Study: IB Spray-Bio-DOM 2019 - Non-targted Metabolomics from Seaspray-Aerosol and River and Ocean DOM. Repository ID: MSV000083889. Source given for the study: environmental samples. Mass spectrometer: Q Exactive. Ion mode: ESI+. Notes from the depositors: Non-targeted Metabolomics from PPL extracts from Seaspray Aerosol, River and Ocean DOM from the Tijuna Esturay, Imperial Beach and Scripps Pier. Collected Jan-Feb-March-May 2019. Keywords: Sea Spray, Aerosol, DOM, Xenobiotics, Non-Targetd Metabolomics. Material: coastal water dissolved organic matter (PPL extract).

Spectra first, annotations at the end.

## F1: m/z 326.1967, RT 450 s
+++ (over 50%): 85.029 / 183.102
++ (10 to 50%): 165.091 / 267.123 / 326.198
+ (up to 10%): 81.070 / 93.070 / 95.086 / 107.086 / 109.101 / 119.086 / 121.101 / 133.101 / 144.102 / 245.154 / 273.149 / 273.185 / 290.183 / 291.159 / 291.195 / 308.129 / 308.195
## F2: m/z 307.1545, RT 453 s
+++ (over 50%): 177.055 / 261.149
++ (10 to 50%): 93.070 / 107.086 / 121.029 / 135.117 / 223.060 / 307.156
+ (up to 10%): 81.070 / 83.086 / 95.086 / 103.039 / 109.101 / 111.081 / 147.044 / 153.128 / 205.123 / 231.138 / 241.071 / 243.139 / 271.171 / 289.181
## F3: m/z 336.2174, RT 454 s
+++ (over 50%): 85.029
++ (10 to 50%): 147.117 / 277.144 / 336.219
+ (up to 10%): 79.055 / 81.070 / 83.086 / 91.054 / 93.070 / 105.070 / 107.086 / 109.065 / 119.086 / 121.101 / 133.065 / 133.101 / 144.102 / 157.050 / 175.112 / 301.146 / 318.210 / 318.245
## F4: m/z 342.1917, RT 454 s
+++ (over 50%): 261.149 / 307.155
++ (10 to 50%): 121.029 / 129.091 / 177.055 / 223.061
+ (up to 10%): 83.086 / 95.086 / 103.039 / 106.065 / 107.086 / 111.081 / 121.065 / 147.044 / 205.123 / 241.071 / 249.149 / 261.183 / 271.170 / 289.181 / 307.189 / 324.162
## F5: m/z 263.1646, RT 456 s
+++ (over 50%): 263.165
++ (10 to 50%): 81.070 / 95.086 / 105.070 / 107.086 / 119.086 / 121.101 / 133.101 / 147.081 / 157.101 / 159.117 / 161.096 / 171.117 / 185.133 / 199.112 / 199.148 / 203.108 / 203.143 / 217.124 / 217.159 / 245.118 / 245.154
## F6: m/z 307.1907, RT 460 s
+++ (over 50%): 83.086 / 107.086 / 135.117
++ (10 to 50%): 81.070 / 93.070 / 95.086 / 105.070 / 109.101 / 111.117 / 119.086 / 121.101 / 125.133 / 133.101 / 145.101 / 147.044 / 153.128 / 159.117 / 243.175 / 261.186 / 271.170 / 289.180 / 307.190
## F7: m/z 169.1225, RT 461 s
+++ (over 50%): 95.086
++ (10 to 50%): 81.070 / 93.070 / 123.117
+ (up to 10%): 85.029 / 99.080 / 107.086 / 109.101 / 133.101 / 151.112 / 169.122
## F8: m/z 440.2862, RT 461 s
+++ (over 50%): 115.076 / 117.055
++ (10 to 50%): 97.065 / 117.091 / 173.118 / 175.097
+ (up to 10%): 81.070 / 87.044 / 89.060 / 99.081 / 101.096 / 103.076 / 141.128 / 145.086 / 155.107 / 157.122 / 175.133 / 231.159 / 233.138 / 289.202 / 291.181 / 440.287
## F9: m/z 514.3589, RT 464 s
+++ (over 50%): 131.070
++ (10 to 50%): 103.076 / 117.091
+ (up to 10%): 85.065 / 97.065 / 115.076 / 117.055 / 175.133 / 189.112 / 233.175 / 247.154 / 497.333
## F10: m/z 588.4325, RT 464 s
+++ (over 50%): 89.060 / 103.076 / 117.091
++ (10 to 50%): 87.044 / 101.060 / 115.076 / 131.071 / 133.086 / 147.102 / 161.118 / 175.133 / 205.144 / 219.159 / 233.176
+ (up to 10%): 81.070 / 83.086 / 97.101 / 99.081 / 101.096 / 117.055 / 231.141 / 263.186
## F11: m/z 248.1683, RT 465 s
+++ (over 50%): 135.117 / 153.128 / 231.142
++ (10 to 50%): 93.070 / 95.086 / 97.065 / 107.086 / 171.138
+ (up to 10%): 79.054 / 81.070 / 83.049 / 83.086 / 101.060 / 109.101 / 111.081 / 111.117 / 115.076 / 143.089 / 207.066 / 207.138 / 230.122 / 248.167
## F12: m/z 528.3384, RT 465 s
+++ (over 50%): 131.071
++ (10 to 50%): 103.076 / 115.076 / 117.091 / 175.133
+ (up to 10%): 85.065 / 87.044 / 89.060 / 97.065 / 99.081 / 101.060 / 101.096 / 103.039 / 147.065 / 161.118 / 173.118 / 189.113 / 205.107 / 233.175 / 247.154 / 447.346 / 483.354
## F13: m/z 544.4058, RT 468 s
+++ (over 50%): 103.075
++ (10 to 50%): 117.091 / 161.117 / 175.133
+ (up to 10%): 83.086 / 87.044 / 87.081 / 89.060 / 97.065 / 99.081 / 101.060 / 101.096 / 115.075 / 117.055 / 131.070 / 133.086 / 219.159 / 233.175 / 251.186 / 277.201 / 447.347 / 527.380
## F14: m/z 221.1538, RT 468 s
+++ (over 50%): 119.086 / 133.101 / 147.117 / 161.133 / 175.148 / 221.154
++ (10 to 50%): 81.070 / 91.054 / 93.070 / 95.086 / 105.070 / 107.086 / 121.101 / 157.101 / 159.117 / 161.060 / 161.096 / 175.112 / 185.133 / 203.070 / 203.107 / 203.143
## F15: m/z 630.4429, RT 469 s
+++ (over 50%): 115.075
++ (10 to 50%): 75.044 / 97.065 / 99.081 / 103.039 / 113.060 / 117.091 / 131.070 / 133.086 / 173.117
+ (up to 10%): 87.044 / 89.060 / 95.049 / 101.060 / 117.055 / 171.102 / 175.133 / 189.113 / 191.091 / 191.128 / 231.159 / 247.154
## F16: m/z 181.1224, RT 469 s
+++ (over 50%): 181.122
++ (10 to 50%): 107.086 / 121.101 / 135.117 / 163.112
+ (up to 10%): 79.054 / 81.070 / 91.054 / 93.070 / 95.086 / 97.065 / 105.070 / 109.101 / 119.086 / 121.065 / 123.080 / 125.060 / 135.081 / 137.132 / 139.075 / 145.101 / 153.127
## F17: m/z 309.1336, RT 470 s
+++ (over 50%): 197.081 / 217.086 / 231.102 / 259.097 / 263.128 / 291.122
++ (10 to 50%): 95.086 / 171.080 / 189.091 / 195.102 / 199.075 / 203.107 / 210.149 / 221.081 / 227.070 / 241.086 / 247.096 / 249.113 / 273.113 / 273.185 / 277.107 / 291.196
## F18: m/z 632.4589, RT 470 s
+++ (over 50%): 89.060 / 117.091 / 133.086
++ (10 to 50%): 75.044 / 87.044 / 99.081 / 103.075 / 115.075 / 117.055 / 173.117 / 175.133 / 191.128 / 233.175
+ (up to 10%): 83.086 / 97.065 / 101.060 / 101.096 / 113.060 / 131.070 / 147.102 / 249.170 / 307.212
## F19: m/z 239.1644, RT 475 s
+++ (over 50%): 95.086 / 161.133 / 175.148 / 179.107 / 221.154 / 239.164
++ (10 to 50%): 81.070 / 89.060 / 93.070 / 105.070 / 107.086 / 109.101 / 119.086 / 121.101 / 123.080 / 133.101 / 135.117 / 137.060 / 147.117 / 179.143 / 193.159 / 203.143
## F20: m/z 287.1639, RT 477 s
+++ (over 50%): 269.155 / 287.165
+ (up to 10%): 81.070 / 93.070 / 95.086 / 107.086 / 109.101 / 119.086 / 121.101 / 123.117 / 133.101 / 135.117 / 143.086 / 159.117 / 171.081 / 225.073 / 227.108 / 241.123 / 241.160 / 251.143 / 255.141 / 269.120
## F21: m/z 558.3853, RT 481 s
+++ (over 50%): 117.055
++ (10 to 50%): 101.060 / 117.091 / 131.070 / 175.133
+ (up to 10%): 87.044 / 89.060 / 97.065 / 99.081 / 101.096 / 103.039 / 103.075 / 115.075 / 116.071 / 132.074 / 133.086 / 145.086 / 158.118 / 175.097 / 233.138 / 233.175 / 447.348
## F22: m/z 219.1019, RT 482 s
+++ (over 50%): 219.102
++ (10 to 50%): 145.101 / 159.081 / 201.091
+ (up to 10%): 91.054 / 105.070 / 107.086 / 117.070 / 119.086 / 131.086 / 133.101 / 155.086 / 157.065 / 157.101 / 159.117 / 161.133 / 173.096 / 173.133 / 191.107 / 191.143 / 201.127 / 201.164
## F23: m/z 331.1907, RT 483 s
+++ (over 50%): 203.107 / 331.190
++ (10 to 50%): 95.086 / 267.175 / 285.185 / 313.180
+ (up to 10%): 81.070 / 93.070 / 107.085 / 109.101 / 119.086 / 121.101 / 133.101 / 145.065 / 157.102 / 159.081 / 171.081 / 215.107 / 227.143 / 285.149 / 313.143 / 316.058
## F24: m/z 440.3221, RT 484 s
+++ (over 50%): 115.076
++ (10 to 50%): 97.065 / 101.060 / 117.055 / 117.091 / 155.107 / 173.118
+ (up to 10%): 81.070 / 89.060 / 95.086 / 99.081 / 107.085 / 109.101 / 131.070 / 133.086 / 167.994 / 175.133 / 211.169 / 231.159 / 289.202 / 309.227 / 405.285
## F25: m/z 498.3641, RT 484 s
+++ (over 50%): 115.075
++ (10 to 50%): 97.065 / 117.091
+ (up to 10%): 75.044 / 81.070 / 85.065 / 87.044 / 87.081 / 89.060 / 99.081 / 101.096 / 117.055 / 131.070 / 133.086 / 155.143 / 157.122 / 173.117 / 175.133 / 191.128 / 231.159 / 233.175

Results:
F1 (326.1967): [M+H]+ of CAR 10:3;O, C17H27NO5 (rule-based lipid annotation). The places of the oxygens and of any double bond are not determined.
Annotated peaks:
- 85.029 C4H5O2+
- 165.091 C10H13O2+ loss of C7H15NO3
- 183.102 C10H15O3+ loss of C7H13NO2
- 267.123 C14H19O5+ loss of C3H9N
- 326.198 C17H28NO5+ precursor
F2 (307.1545): Ion formula C17H23O5+; adduct and structure open.
Annotated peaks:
- 81.070 C6H9+
- 83.086 C6H11+
- 93.070 C7H9+
- 95.086 C7H11+
- 103.039 C4H7O3+
- 107.086 C8H11+
- 109.101 C8H13+ loss of C9H10O5
- 121.029 C7H5O2+ loss of C10H18O3
- 135.117 C10H15+ loss of C7H8O5
- 147.044 C9H7O2+ loss of C8H16O3
- 153.128 C10H17O+ loss of C7H6O4
- 177.055 C10H9O3+ loss of C7H14O2
- 205.123 C13H17O2+ loss of C4H6O3
- 223.060 C11H11O5+ loss of C6H12
- 261.149 C16H21O3+ loss of CH2O2
- 307.156 C17H23O5+ precursor
F3 (336.2174): Ion formula C19H30NO4+; adduct and structure open.
Annotated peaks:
- 81.070 C6H9+
- 85.029 C4H5O2+
- 91.054 C7H7+
- 105.070 C8H9+
- 119.086 C9H11+
- 147.117 C11H15+ loss of C8H15NO4
- 157.050 C7H9O4+ loss of C12H21N
- 175.112 C12H15O+ loss of C7H15NO3
- 277.144 C16H21O4+ loss of C3H9N
- 336.219 C19H30NO4+ precursor
F4 (342.1917): Likely formula C17H24O6 ([M+NH4]+, ion C17H28NO6+).
Annotated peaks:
- 83.086 C6H11+
- 103.039 C4H7O3+
- 111.081 C7H11O+
- 121.029 C7H5O2+
- 129.091 C7H13O2+
- 177.055 C10H9O3+ loss of C7H19NO3
- 205.123 C13H17O2+ loss of C4H11NO4
- 261.149 C16H21O3+ loss of CH7NO3
- 307.155 C17H23O5+ loss of H2O + NH3
F5 (263.1646): Ion formula C16H23O3+; adduct and structure open.
Annotated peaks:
- 81.070 C6H9+ loss of C10H14O3
- 95.086 C7H11+ loss of C9H12O3
- 105.070 C8H9+ loss of C8H14O3
- 107.086 C8H11+ loss of C8H12O3
- 119.086 C9H11+ loss of C7H12O3
- 121.101 C9H13+ loss of C7H10O3
- 147.081 C10H11O+ loss of C6H12O2
- 157.101 C12H13+ loss of C4H10O3
- 159.117 C12H15+ loss of C4H8O3
- 161.096 C11H13O+ loss of C5H10O2
- 171.117 C13H15+ loss of C3H8O3
- 185.133 C14H17+ loss of C2H6O3
- 199.112 C14H15O+ loss of C2H8O2
- 199.148 C15H19+ loss of CH2O2 + H2O
- 203.143 C14H19O+ loss of C2H4O2
- 217.159 C15H21O+ loss of CH2O2
- 245.154 C16H21O2+ loss of H2O
- 263.165 C16H23O3+ precursor
F6 (307.1907): Ion formula C18H27O4+; adduct and structure open.
Annotated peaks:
- 81.070 C6H9+
- 83.086 C6H11+
- 93.070 C7H9+
- 95.086 C7H11+
- 105.070 C8H9+
- 107.086 C8H11+
- 109.101 C8H13+ loss of C10H14O4
- 111.117 C8H15+ loss of C10H12O4
- 119.086 C9H11+ loss of C9H16O4
- 121.101 C9H13+ loss of C9H14O4
- 125.133 C9H17+ loss of C9H10O4
- 135.117 C10H15+ loss of C8H12O4
- 145.101 C11H13+ loss of C7H14O4
- 147.044 C9H7O2+ loss of C9H20O2
- 153.128 C10H17O+ loss of C8H10O3
- 159.117 C12H15+ loss of C6H12O4
- 243.175 C17H23O+ loss of CH2O2 + H2O
- 261.186 C17H25O2+ loss of CH2O2
- 271.170 C18H23O2+ loss of 2 H2O
- 289.180 C18H25O3+ loss of H2O
- 307.190 C18H27O4+ precursor
F7 (169.1225): Ion formula C10H17O2+; adduct and structure open.
Annotated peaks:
- 81.070 C6H9+ loss of C4H8O2
- 93.070 C7H9+ loss of C3H8O2
- 95.086 C7H11+ loss of C3H6O2
- 109.101 C8H13+ loss of C2H4O2
- 123.117 C9H15+ loss of CH2O2
- 169.122 C10H17O2+ precursor
F8 (440.2862): Likely formula C20H38O9 ([M+NH4]+, ion C20H42NO9+).
Annotated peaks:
- 97.065 C6H9O+
- 115.076 C6H11O2+
- 117.055 C5H9O3+
- 117.091 C6H13O2+
- 155.107 C9H15O2+
- 157.122 C9H17O2+
- 173.118 C9H17O3+
- 175.097 C8H15O4+
- 231.159 C12H23O4+
- 233.138 C11H21O5+
- 291.181 C14H27O6+ loss of C6H15NO3
- 440.287 C20H42NO9+ precursor
F9 (514.3589): Likely formula C24H48O10 ([M+NH4]+, ion C24H52NO10+).
Structure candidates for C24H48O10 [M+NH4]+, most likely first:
- CC(O)COC(C)COC(C)COC(C)COC(C)COC(C)COC(C)COC(C)C(=O)O (in silico), p=0.13
- CC(O)COC(C)COC(C)COC(C)COC(C)COC(C)COC(C)COCCC(=O)O, p=0.10
- CC(O)COC(C)COC(C)COC(C)C(=O)OC(C)COC(C)COC(C)COC(C)CO, p=0.04
- something else, p=0.73
Annotated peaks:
- 103.076 C5H11O2+
- 115.076 C6H11O2+
- 117.091 C6H13O2+
- 131.070 C6H11O3+
- 175.133 C9H19O3+
- 189.112 C9H17O4+
F10 (588.4325): Likely formula C28H58O11 ([M+NH4]+, ion C28H62NO11+).
Annotated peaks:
- 81.070 C6H9+
- 83.086 C6H11+
- 87.044 C4H7O2+
- 89.060 C4H9O2+
- 99.081 C6H11O+
- 101.060 C5H9O2+
- 101.096 C6H13O+
- 103.076 C5H11O2+
- 115.076 C6H11O2+
- 117.055 C5H9O3+
- 117.091 C6H13O2+
- 131.071 C6H11O3+
- 147.102 C7H15O3+
- 161.118 C8H17O3+
- 175.133 C9H19O3+
- 205.144 C10H21O4+
- 219.159 C11H23O4+
- 233.176 C12H25O4+
F11 (248.1683): Best ion formula, uncertain: C12H26NO2S+.
Annotated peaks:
- 81.070 C6H9+ loss of C6H17NO2S
- 83.086 C6H11+ loss of C6H15NO2S
- 93.070 C7H9+ loss of C5H17NO2S
- 95.086 C7H11+ loss of C5H15NO2S
- 97.065 C6H9O+ loss of C6H17NOS
- 107.086 C8H11+ loss of C4H15NO2S
- 109.101 C8H13+ loss of C4H13NO2S
- 111.081 C7H11O+ loss of C5H15NOS
- 111.117 C8H15+ loss of C4H11NO2S
- 135.117 C10H15+ loss of C2H11NO2S
- 143.089 C8H15S+ loss of C4H11NO2
- 153.128 C10H17O+ loss of C2H9NOS
- 171.138 C10H19O2+ loss of C2H7NS
- 231.142 C12H23O2S+ loss of NH3
- 248.167 C12H26NO2S+ precursor
F12 (528.3384): Likely formula C24H46O11 ([M+NH4]+, ion C24H50NO11+).
Annotated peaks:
- 103.039 C4H7O3+
- 103.076 C5H11O2+
- 115.076 C6H11O2+
- 117.091 C6H13O2+
- 131.071 C6H11O3+
- 175.133 C9H19O3+
- 189.113 C9H17O4+
- 233.175 C12H25O4+
F13 (544.4058): Likely formula C26H54O10 ([M+NH4]+, ion C26H58NO10+).
Structure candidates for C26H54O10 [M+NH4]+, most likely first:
- CC(O)COC(C)COC(C)COC(C)COC(C)COC(C)COC(C)COC(C)COCCO (in silico), p=0.13
- CC(CO)OCC(C)OCC(C)OCC(C)OCC(C)OCC(C)OCC(C)OCC(C)OCCO (in silico), p=0.08
- something else, p=0.79
Annotated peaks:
- 101.060 C5H9O2+
- 103.075 C5H11O2+
- 115.075 C6H11O2+
- 117.055 C5H9O3+
- 117.091 C6H13O2+
- 161.117 C8H17O3+
- 175.133 C9H19O3+
- 219.159 C11H23O4+
- 233.175 C12H25O4+
F14 (221.1538): Ion formula C14H21O2+; adduct and structure open.
Annotated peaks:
- 81.070 C6H9+ loss of C8H12O2
- 91.054 C7H7+ loss of C7H14O2
- 93.070 C7H9+ loss of C7H12O2
- 95.086 C7H11+ loss of C7H10O2
- 105.070 C8H9+ loss of C6H12O2
- 107.086 C8H11+ loss of C6H10O2
- 119.086 C9H11+ loss of C5H10O2
- 121.101 C9H13+ loss of C5H8O2
- 147.117 C11H15+ loss of C3H6O2
- 157.101 C12H13+ loss of C2H8O2
- 159.117 C12H15+ loss of C2H6O2
- 161.096 C11H13O+ loss of C3H8O
- 161.133 C12H17+ loss of C2H4O2
- 175.112 C12H15O+ loss of C2H6O
- 175.148 C13H19+ loss of CH2O2
- 185.133 C14H17+ loss of 2 H2O
- 203.143 C14H19O+ loss of H2O
- 221.154 C14H21O2+ precursor
F15 (630.4429): Likely formula C30H60O12 ([M+NH4]+, ion C30H64NO12+).
Annotated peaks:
- 75.044 C3H7O2+
- 87.044 C4H7O2+
- 97.065 C6H9O+
- 99.081 C6H11O+
- 103.039 C4H7O3+
- 113.060 C6H9O2+
- 115.075 C6H11O2+
- 117.091 C6H13O2+
- 131.070 C6H11O3+
- 173.117 C9H17O3+
- 175.133 C9H19O3+
- 189.113 C9H17O4+
- 191.128 C9H19O4+
- 231.159 C12H23O4+
- 247.154 C12H23O5+
F16 (181.1224): C11H16O2, seen as [M+H]+. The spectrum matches Dihydroactinidiolide, CC1(C)CCCC2(C)OC(=O)C=C12 (MSI level 2).
Annotated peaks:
- 79.054 C6H7+ loss of C5H10O2
- 81.070 C6H9+ loss of C5H8O2
- 91.054 C7H7+ loss of C4H10O2
- 93.070 C7H9+ loss of C4H8O2
- 95.086 C7H11+ loss of C4H6O2
- 97.065 C6H9O+ loss of C5H8O
- 105.070 C8H9+ loss of C3H8O2
- 107.086 C8H11+ loss of C3H6O2
- 109.101 C8H13+ loss of C3H4O2
- 119.086 C9H11+ loss of C2H6O2
- 121.065 C8H9O+ loss of C3H8O
- 121.101 C9H13+ loss of C2H4O2
- 123.080 C8H11O+ loss of C3H6O
- 125.060 C7H9O2+ loss of C4H8
- 135.117 C10H15+ loss of CH2O2
- 137.132 C10H17+ loss of CO2
- 139.075 C8H11O2+ loss of C3H6
- 145.101 C11H13+ loss of 2 H2O
- 153.127 C10H17O+ loss of CO
- 163.112 C11H15O+ loss of H2O
- 181.122 C11H17O2+ precursor
F17 (309.1336): Level 4: C16H20O6 | [M+H]+.
Annotated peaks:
- 95.086 C7H11+
- 171.080 C12H11O+ loss of C4H10O5
- 189.091 C12H13O2+ loss of C4H8O4
- 195.102 C11H15O3+ loss of C5H6O3
- 197.081 C10H13O4+ loss of C6H8O2
- 199.075 C13H11O2+ loss of C3H10O4
- 203.107 C13H15O2+ loss of C3H6O4
- 217.086 C13H13O3+ loss of C3H8O3
- 221.081 C12H13O4+ loss of C4H8O2
- 227.070 C14H11O3+ loss of C2H10O3
- 231.102 C14H15O3+ loss of C2H6O3
- 241.086 C15H13O3+ loss of CH8O3
- 247.096 C14H15O4+ loss of C2H6O2
- 249.113 C14H17O4+ loss of C2H4O2
- 259.097 C15H15O4+ loss of CH6O2
- 263.128 C15H19O4+ loss of CH2O2
- 273.113 C16H17O4+ loss of 2 H2O
- 277.107 C15H17O5+ loss of CH4O
- 291.122 C16H19O5+ loss of H2O
F18 (632.4589): Likely formula C30H62O12 ([M+NH4]+, ion C30H66NO12+). Likely class: Organooxygen compounds.
Annotated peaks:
- 75.044 C3H7O2+
- 83.086 C6H11+
- 87.044 C4H7O2+
- 89.060 C4H9O2+
- 97.065 C6H9O+
- 99.081 C6H11O+
- 101.060 C5H9O2+
- 101.096 C6H13O+
- 103.075 C5H11O2+
- 113.060 C6H9O2+
- 115.075 C6H11O2+
- 117.055 C5H9O3+
- 117.091 C6H13O2+
- 131.070 C6H11O3+
- 147.102 C7H15O3+
- 173.117 C9H17O3+
- 175.133 C9H19O3+
- 191.128 C9H19O4+
- 233.175 C12H25O4+
- 249.170 C12H25O5+
- 307.212 C15H31O6+
F19 (239.1644): Ion formula C14H23O3+; adduct and structure open.
Annotated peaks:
- 81.070 C6H9+ loss of C8H14O3
- 93.070 C7H9+ loss of C7H14O3
- 95.086 C7H11+ loss of C7H12O3
- 105.070 C8H9+ loss of C6H14O3
- 107.086 C8H11+ loss of C6H12O3
- 109.101 C8H13+ loss of C6H10O3
- 119.086 C9H11+ loss of C5H12O3
- 121.101 C9H13+ loss of C5H10O3
- 123.080 C8H11O+ loss of C6H12O2
- 135.117 C10H15+ loss of C4H8O3
- 137.060 C8H9O2+ loss of C6H14O
- 147.117 C11H15+ loss of C3H8O3
- 161.133 C12H17+ loss of C2H6O3
- 175.148 C13H19+ loss of CH2O2 + H2O
- 179.107 C11H15O2+ loss of C3H8O
- 179.143 C12H19O+ loss of C2H4O2
- 193.159 C13H21O+ loss of CH2O2
- 203.143 C14H19O+ loss of 2 H2O
- 221.154 C14H21O2+ loss of H2O
- 239.164 C14H23O3+ precursor
F20 (287.1639): Ion formula C18H23O3+; adduct and structure open.
Annotated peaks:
- 81.070 C6H9+
- 93.070 C7H9+ loss of C11H14O3
- 95.086 C7H11+ loss of C11H12O3
- 107.086 C8H11+ loss of C10H12O3
- 109.101 C8H13+ loss of C10H10O3
- 121.101 C9H13+ loss of C9H10O3
- 123.117 C9H15+ loss of C9H8O3
- 135.117 C10H15+ loss of C8H8O3
- 171.081 C12H11O+ loss of C6H12O2
- 241.123 C16H17O2+ loss of C2H6O
- 251.143 C18H19O+ loss of 2 H2O
- 269.155 C18H21O2+ loss of H2O
- 287.165 C18H23O3+ precursor
F21 (558.3853): Likely formula C26H52O11 ([M+NH4]+, ion C26H56NO11+).
Structure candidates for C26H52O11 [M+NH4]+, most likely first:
- CC(O)COC(C)COC(C)COC(C)COC(C)COC(C)COC(C)COC(C)COCC(=O)O (in silico), p=0.09
- CC(CO)OCC(C)OCC(C)OCC(C)OCC(C)OCC(C)OCC(C)OCC(C)OCC(=O)O (in silico), p=0.03
- something else, p=0.88
Annotated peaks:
- 87.044 C4H7O2+
- 101.060 C5H9O2+
- 115.075 C6H11O2+
- 117.055 C5H9O3+
- 117.091 C6H13O2+
- 131.070 C6H11O3+
- 158.118 C8H16NO2+
- 175.097 C8H15O4+
- 175.133 C9H19O3+
- 233.175 C12H25O4+
F22 (219.1019): Ion formula C13H15O3+; adduct and structure open.
Annotated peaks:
- 91.054 C7H7+ loss of C6H8O3
- 105.070 C8H9+ loss of C5H6O3
- 107.086 C8H11+ loss of C5H4O3
- 117.070 C9H9+ loss of C4H6O3
- 119.086 C9H11+ loss of C4H4O3
- 131.086 C10H11+ loss of C3H4O3
- 145.101 C11H13+ loss of C2H2O3
- 155.086 C12H11+ loss of CH2O2 + H2O
- 157.065 C11H9O+ loss of C2H6O2
- 157.101 C12H13+ loss of CH2O3
- 159.081 C11H11O+ loss of C2H4O2
- 173.096 C12H13O+ loss of CH2O2
- 191.107 C12H15O2+ loss of CO
- 201.091 C13H13O2+ loss of H2O
- 219.102 C13H15O3+ precursor
F23 (331.1907): Ion formula C20H27O4+; adduct and structure open.
Annotated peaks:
- 81.070 C6H9+
- 93.070 C7H9+
- 95.086 C7H11+
- 107.085 C8H11+
- 109.101 C8H13+
- 119.086 C9H11+
- 121.101 C9H13+
- 145.065 C10H9O+ loss of C10H18O3
- 157.102 C12H13+ loss of C8H14O4
- 159.081 C11H11O+ loss of C9H16O3
- 171.081 C12H11O+ loss of C8H16O3
- 203.107 C13H15O2+ loss of C7H12O2
- 215.107 C14H15O2+ loss of C6H12O2
- 227.143 C16H19O+ loss of C4H8O3
- 267.175 C19H23O+ loss of CH2O2 + H2O
- 285.149 C18H21O3+ loss of C2H6O
- 285.185 C19H25O2+ loss of CH2O2
- 313.180 C20H25O3+ loss of H2O
- 331.190 C20H27O4+ precursor
F24 (440.3221): Likely formula C21H42O8 ([M+NH4]+, ion C21H46NO8+).
Annotated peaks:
- 89.060 C4H9O2+
- 97.065 C6H9O+
- 101.060 C5H9O2+
- 115.076 C6H11O2+
- 117.055 C5H9O3+
- 117.091 C6H13O2+
- 155.107 C9H15O2+
- 173.118 C9H17O3+
- 175.133 C9H19O3+
- 211.169 C13H23O2+
- 231.159 C12H23O4+
- 405.285 C21H41O7+ loss of H2O + NH3
F25 (498.3641): Likely formula C24H48O9 ([M+NH4]+, ion C24H52NO9+).
Annotated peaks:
- 97.065 C6H9O+
- 115.075 C6H11O2+
- 117.091 C6H13O2+
- 173.117 C9H17O3+
- 175.133 C9H19O3+
